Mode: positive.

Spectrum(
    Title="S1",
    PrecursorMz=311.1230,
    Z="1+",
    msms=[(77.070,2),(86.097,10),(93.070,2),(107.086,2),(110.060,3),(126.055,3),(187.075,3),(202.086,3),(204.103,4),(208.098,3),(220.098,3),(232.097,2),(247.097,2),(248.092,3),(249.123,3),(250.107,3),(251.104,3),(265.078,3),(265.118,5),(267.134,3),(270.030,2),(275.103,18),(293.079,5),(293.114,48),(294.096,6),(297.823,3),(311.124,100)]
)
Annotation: C14H19N2O6+; most likely C14H18N2O6 as [M+H]+. No structure assigned. Retention 86 s.
Peaks: 86.097 = C5H12N+ | 93.070 = C7H9+ | 107.086 = C8H11+ | 110.060 = C6H8NO+ | 126.055 = C6H8NO2+ | 187.075 = C12H11O2+ | 202.086 = C12H12NO2+ | 204.103 = C12H14NO2+ | 208.098 = C11H14NO3+ | 220.098 = C12H14NO3+ | 232.097 = C13H14NO3+ | 248.092 = C13H14NO4+ | 249.123 = C13H17N2O3+ | 250.107 = C13H16NO4+ | 251.104 = C12H15N2O4+ | 265.118 = C13H17N2O4+ | 267.134 = C13H19N2O4+ | 275.103 = C14H15N2O4+ | 293.114 = C14H17N2O5+ | 311.124 = precursor

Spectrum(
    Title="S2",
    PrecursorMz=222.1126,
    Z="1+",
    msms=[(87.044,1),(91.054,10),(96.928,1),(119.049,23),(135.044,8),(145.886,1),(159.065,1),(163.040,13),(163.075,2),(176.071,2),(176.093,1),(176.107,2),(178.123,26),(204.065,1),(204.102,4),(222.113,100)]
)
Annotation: The ion is C12H16NO3+. Retention 97 s.
Peaks: 87.044 = C4H7O2+ | 91.054 = C7H7+ | 119.049 = C8H7O+ | 135.044 = C8H7O2+ | 163.040 = C9H7O3+ | 163.075 = C10H11O2+ | 176.071 = C10H10NO2+ | 176.107 = C11H14NO+ | 178.123 = C11H16NO+ | 204.102 = C12H14NO2+ | 222.113 = precursor

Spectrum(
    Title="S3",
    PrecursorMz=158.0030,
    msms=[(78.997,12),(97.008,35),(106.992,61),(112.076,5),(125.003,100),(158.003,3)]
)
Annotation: Unknown. Retention 109 s.

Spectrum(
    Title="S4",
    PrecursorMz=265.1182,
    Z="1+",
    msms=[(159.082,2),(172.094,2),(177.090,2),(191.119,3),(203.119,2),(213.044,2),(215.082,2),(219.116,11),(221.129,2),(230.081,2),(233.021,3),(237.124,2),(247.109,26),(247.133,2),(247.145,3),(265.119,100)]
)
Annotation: The ion is C13H17N2O4+. Retention 104 s.
Peaks: 191.119 = C11H15N2O+ | 203.119 = C12H15N2O+ | 215.082 = C12H11N2O2+ | 221.129 = C12H17N2O2+ | 230.081 = C13H12NO3+ | 237.124 = C12H17N2O3+ | 247.109 = C13H15N2O3+ | 265.119 = precursor

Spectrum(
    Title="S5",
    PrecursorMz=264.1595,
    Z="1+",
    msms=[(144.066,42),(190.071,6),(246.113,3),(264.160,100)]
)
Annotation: The ion is C15H22NO3+. Retention 84 s.
Peaks: 144.066 = C6H10NO3+ | 264.160 = precursor

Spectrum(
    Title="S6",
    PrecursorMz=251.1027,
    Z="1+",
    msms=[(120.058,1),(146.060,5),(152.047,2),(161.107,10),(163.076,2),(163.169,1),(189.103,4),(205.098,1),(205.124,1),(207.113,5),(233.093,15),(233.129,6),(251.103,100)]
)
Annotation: The ion is C12H15N2O4+. Retention 99 s.
Peaks: 146.060 = C9H8NO+ | 152.047 = C8H8O3+• | 161.107 = C10H13N2+ | 163.076 = C10H11O2+ | 189.103 = C11H13N2O+ | 205.098 = C11H13N2O2+ | 207.113 = C11H15N2O2+ | 233.093 = C12H13N2O3+ | 251.103 = precursor

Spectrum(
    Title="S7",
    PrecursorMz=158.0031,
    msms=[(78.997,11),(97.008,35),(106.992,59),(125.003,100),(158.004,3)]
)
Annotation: Not annotated. Retention 97 s.

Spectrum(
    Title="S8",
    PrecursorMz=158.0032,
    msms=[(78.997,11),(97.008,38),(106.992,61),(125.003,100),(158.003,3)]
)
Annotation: No confident match or formula. Retention 84 s.

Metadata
Source given for the study: environmental samples
Mass spectrometer: Q-Exactive
Preparation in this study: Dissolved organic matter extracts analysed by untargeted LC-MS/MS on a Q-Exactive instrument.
Sample metadata: material: seawater dissolved organic matter extract; method: Q-Exactive LC-MS/MS
Title: DOM Scripps Pier - 02162016
Tags: dissolved organic matter, metabolomics, non-targted LC-MS/MS
